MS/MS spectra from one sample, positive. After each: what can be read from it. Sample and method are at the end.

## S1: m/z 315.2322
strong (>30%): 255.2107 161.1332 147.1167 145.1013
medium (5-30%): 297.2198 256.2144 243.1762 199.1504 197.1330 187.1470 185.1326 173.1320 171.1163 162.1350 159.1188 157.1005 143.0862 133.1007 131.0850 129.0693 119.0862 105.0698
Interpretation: Ion formula C21H31O2+; adduct and structure open. Likely class: Steroids and steroid derivatives. (p = 1.00). Eluted at 3.7 min.
Chance of each structure: 0.30 17alpha-hydroxypregnenolone, CC(=O)C1(O)CCC2C3CC=C4CC(O)CCC4(C)C3CCC21C as [M+H-H2O]+ | 0.10 5beta-pregn-11-ene-3,20-dione, CC(=O)C1CCC2C3CCC4CC(=O)CCC4(C)C3C=CC12C as [M+H]+ | 0.60 not listed
Peak assignments: m/z 105.0698 C8H9+ | m/z 119.0862 C9H11+ (C12H20O2 lost) | m/z 129.0693 C10H9+ (C11H22O2 lost) | m/z 131.0850 C10H11+ (C11H20O2 lost) | m/z 133.1007 C10H13+ (C11H18O2 lost) | m/z 143.0862 C11H11+ (C10H20O2 lost) | m/z 145.1013 C11H13+ (C10H18O2 lost) | m/z 147.1167 C11H15+ (C10H16O2 lost) | m/z 157.1005 C12H13+ (C9H18O2 lost) | m/z 161.1332 C12H17+ (C9H14O2 lost) | m/z 171.1163 C13H15+ (C8H16O2 lost) | m/z 173.1320 C13H17+ (C8H14O2 lost) | m/z 185.1326 C14H17+ (C7H14O2 lost) | m/z 197.1330 C15H17+ (C6H14O2 lost) | m/z 255.2107 C19H27+ (C2H4O2 lost)

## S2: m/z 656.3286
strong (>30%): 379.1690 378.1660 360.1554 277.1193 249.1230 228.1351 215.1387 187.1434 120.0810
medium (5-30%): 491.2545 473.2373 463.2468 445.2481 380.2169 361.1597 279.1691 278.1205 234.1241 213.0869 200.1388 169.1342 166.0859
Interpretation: Ion C33H46N5O9+, likely [M+H]+ of C33H45N5O9; structure open. Likely class: Carboxylic acids and derivatives. (p = 0.97). Eluted at 3.9 min.
Chance of each structure for C33H45N5O9 [M+H]+: 0.12 CCC(C)C(NC(=O)C(NC(=O)C(CCC(=O)O)NC(=O)C(N)Cc1ccccc1)C(C)O)C(=O)NC(Cc1ccccc1)C(=O)O (in silico) | 0.07 CC(C)CC(NC(=O)C(NC(=O)C(CCC(=O)O)NC(=O)C(N)Cc1ccccc1)C(C)O)C(=O)NC(Cc1ccccc1)C(=O)O (in silico) | 0.81 not listed
Peak assignments: m/z 120.0810 C8H10N+ | m/z 166.0859 C9H12NO2+ | m/z 169.1342 C9H17N2O+ | m/z 187.1434 C9H19N2O2+ | m/z 200.1388 C9H18N3O2+ | m/z 213.0869 C9H13N2O4+ | m/z 215.1387 C10H19N2O3+ | m/z 228.1351 C10H18N3O3+ | m/z 234.1241 C12H16N3O2+ | m/z 249.1230 C13H17N2O3+ | m/z 277.1193 C14H17N2O4+ | m/z 279.1691 C13H21N5O2+• | m/z 360.1554 C18H22N3O5+ | m/z 378.1660 C18H24N3O6+ | m/z 380.2169 C19H30N3O5+ | m/z 445.2481 C28H33N2O3+ | m/z 473.2373 C21H35N3O9+• | m/z 491.2545 C29H35N2O5+ (C4H11N3O4 lost)

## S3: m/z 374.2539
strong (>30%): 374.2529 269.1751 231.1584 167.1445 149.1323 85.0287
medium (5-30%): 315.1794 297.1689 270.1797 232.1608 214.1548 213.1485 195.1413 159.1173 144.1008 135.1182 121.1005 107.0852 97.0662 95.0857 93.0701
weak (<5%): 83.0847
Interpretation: CAR 12:1;O2, C19H35NO6, [M+H]+; acylcarnitine by its class-specific fragments. Eluted at 4.1 min.
Peak assignments: m/z 83.0847 C6H11+ | m/z 85.0287 C4H5O2+ | m/z 93.0701 C7H9+ | m/z 95.0857 C7H11+ | m/z 107.0852 C8H11+ | m/z 121.1005 C9H13+ | m/z 149.1323 C11H17+ | m/z 159.1173 C12H15+ | m/z 213.1485 C12H21O3+ (C7H15NO3 lost) | m/z 231.1584 C12H23O4+ (C7H13NO2 lost) | m/z 269.1751 C15H25O4+ (C4H11NO2 lost) | m/z 297.1689 C16H25O5+ (C3H11NO lost) | m/z 315.1794 C16H27O6+ (C3H9N lost) | m/z 374.2529 C19H36NO6+ (precursor)

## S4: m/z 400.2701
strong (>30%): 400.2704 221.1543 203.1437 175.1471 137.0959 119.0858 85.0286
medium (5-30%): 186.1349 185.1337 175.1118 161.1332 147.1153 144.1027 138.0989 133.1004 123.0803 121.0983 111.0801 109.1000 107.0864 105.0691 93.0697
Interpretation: [M+H]+ of CAR 14:2;O2, C21H37NO6 (rule-based lipid annotation). Eluted at 4.5 min.
Peak assignments: m/z 85.0286 C4H5O2+ | m/z 93.0697 C7H9+ | m/z 105.0691 C8H9+ | m/z 107.0864 C8H11+ | m/z 111.0801 C7H11O+ | m/z 119.0858 C9H11+ | m/z 123.0803 C8H11O+ | m/z 133.1004 C10H13+ | m/z 137.0959 C9H13O+ | m/z 144.1027 C7H14NO2+ | m/z 161.1332 C12H17+ | m/z 175.1118 C12H15O+ | m/z 203.1437 C14H19O+ (C7H19NO5 lost) | m/z 221.1543 C14H21O2+ (C7H17NO4 lost) | m/z 400.2704 C21H38NO6+ (precursor)

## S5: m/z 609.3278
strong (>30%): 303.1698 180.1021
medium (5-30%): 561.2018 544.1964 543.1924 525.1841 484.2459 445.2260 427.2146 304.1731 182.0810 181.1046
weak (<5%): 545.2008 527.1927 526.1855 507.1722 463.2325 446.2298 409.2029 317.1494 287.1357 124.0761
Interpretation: Ion C33H45N4O7+, likely [M+H]+ of C33H44N4O7; structure open. Likely class: Tetrapyrroles and derivatives. (p = 0.91). Eluted at 4.5 min.
Chance of each structure for C33H44N4O7 [M+H]+: 0.23 CCC1=C(C)C(Cc2[nH]c(Cc3[nH]c(CC4NC(=O)C(C)=C4CCO)c(C)c3CCC(=O)O)c(CCC(=O)O)c2C)NC1=O | 0.06 CC=C1C(=O)NC(Cc2[nH]c(Cc3[nH]c(=CC4NC(=O)C(C)C4CC)c(=CO)c3CCC(=O)O)c(CCC(=O)O)c2C)C1C | 0.05 CCC1C(=O)NC(Cc2[nH]c(Cc3[nH]c(C=C4NC(=O)C(C)C4CC)c(C)c3CCC(=O)O)c(CCC(=O)O)c2C)C1=CO | 0.66 not listed
Peak assignments: m/z 124.0761 C7H10NO+ | m/z 180.1021 C10H14NO2+ | m/z 182.0810 C9H12NO3+ | m/z 303.1698 C17H23N2O3+ | m/z 427.2146 C28H29NO3+• | m/z 445.2260 C31H29N2O+ (C2H16N2O6 lost)

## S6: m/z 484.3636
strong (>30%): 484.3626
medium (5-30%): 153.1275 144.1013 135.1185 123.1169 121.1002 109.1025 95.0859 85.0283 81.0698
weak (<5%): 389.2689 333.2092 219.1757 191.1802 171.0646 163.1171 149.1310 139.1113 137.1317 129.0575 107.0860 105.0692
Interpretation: Lipid: CAR 20:2;O2 (C27H49NO6, [M+H]+). Only the carbons, unsaturation and extra oxygens of the chain are known. Eluted at 4.9 min.
Peak assignments: m/z 81.0698 C6H9+ | m/z 85.0283 C4H5O2+ | m/z 95.0859 C7H11+ | m/z 105.0692 C8H9+ | m/z 107.0860 C8H11+ | m/z 123.1169 C9H15+ | m/z 129.0575 C9H7N+• | m/z 137.1317 C10H17+ | m/z 139.1113 C9H15O+ | m/z 144.1013 C7H14NO2+ | m/z 153.1275 C10H17O+ | m/z 171.0646 C8H11O4+ | m/z 191.1802 C14H23+ | m/z 389.2689 C24H37O4+ (C3H13NO2 lost) | m/z 484.3626 C27H50NO6+ (precursor)

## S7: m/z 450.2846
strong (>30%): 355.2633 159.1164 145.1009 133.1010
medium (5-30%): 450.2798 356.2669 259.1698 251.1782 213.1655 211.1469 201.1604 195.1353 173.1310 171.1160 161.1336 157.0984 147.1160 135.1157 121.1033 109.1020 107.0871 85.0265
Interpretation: Ion formula C25H40NO6+; adduct and structure open. (p = 0.91). Eluted at 4.9 min.
Peak assignments: m/z 109.1020 C8H13+ | m/z 133.1010 C10H13+ | m/z 145.1009 C11H13+ | m/z 147.1160 C11H15+ | m/z 159.1164 C12H15+ | m/z 171.1160 C13H15+ | m/z 259.1698 C17H23O2+ (C8H17NO4 lost) | m/z 355.2633 C24H35O2+ (CH5NO4 lost)

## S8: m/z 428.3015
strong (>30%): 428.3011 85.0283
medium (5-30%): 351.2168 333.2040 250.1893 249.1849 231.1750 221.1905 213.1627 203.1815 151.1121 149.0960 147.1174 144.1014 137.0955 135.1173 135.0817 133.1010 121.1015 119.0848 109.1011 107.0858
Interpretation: CAR 16:2;O2, C23H41NO6, [M+H]+; acylcarnitine by its class-specific fragments. Only the carbons, unsaturation and extra oxygens of the chain are known. Eluted at 5.0 min.
Peak assignments: m/z 85.0283 C4H5O2+ | m/z 107.0858 C8H11+ | m/z 109.1011 C8H13+ | m/z 119.0848 C9H11+ | m/z 121.1015 C9H13+ | m/z 133.1010 C10H13+ | m/z 135.1173 C10H15+ | m/z 137.0955 C9H13O+ | m/z 144.1014 C7H14NO2+ | m/z 147.1174 C11H15+ | m/z 149.0960 C10H13O+ | m/z 151.1121 C10H15O+ | m/z 221.1905 C15H25O+ | m/z 231.1750 C16H23O+ (C7H19NO5 lost) | m/z 249.1849 C16H25O2+ (C7H17NO4 lost) | m/z 351.2168 C20H31O5+ (C3H11NO lost) | m/z 428.3011 C23H42NO6+ (precursor)

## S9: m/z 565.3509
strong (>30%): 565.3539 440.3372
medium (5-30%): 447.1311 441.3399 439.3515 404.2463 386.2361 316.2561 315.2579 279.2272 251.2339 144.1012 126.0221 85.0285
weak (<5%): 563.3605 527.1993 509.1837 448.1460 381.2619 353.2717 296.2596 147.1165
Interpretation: Ion C27H53N2O8S+, likely [M+H]+ of C27H52N2O8S; structure open. (p = 0.95). Eluted at 5.1 min.
Chance of each structure for C27H52N2O8S [M+H]+: 0.22 C[N+](C)(C)CC(CC(=O)[O-])OC(=O)CCCCCCCCCCCCCCCCC(=O)NCCS(=O)(=O)O (in silico) | 0.78 not listed
Peak assignments: m/z 85.0285 C4H5O2+ | m/z 126.0221 C2H8NO3S+ | m/z 144.1012 C7H14NO2+ | m/z 147.1165 C11H15+ | m/z 279.2272 C13H31N2O4+ | m/z 296.2596 C18H34NO2+ | m/z 386.2361 C20H36NO4S+ (C7H17NO4 lost) | m/z 404.2463 C20H38NO5S+ (C7H15NO3 lost) | m/z 440.3372 C25H46NO5+ (C2H7NO3S lost) | m/z 565.3539 C27H53N2O8S+ (precursor)

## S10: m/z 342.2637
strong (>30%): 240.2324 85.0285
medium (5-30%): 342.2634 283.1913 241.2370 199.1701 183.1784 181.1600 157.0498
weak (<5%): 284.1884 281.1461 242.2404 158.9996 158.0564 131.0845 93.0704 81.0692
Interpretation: Ion formula C19H36NO4+; adduct and structure open. (p = 1.00). Eluted at 5.2 min.
Peak assignments: m/z 81.0692 C6H9+ | m/z 85.0285 C4H5O2+ | m/z 157.0498 C7H9O4+ (C12H27N lost) | m/z 199.1701 C12H23O2+ (C7H13NO2 lost) | m/z 240.2324 C15H30NO+ (C4H6O3 lost) | m/z 283.1913 C16H27O4+ (C3H9N lost) | m/z 342.2634 C19H36NO4+ (precursor)

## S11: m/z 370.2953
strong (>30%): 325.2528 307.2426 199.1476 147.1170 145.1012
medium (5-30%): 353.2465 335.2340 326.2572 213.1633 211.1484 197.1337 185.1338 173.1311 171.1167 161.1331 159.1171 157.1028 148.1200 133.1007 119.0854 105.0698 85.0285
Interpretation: Ion formula C21H40NO4+; adduct and structure open. (p = 0.94). Eluted at 5.8 min.
Peak assignments: m/z 85.0285 C4H5O2+ | m/z 105.0698 C8H9+ | m/z 119.0854 C9H11+ | m/z 133.1007 C10H13+ | m/z 145.1012 C11H13+ | m/z 147.1170 C11H15+ | m/z 159.1171 C12H15+ | m/z 161.1331 C12H17+ | m/z 171.1167 C13H15+ (C8H25NO4 lost) | m/z 199.1476 C15H19+ (C6H21NO4 lost)

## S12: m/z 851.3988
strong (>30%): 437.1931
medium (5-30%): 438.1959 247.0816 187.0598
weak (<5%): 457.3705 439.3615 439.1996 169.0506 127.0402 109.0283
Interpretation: Ion formula C48H60NaO12+; adduct and structure open. Likely class: Steroids and steroid derivatives. (p = 0.90). Eluted at 5.9 min.
Peak assignments: m/z 109.0283 C6H5O2+ | m/z 187.0598 C8H11O5+ | m/z 247.0816 C10H15O7+ | m/z 437.1931 C24H30NaO6+

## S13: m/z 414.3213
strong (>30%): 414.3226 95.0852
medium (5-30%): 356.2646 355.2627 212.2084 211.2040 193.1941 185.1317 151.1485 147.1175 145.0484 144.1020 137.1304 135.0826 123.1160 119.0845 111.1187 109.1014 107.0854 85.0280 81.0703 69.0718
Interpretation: CAR 16:1;O, C23H43NO5, [M+H]+; acylcarnitine by its class-specific fragments. Eluted at 5.9 min.
Peak assignments: m/z 81.0703 C6H9+ | m/z 85.0280 C4H5O2+ | m/z 95.0852 C7H11+ | m/z 107.0854 C8H11+ | m/z 109.1014 C8H13+ | m/z 123.1160 C9H15+ | m/z 144.1020 C7H14NO2+ | m/z 147.1175 C11H15+ | m/z 151.1485 C11H19+ | m/z 185.1317 C14H17+ | m/z 414.3226 C23H44NO5+ (precursor)

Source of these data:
Sample origin: Acinonyx jubatus
Instrument: maXis
Run details: material: feces; treatment: Special Beef diet; health: healthy
Study: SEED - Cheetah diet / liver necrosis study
Tags: cheetah, liver, diet, food, fecal
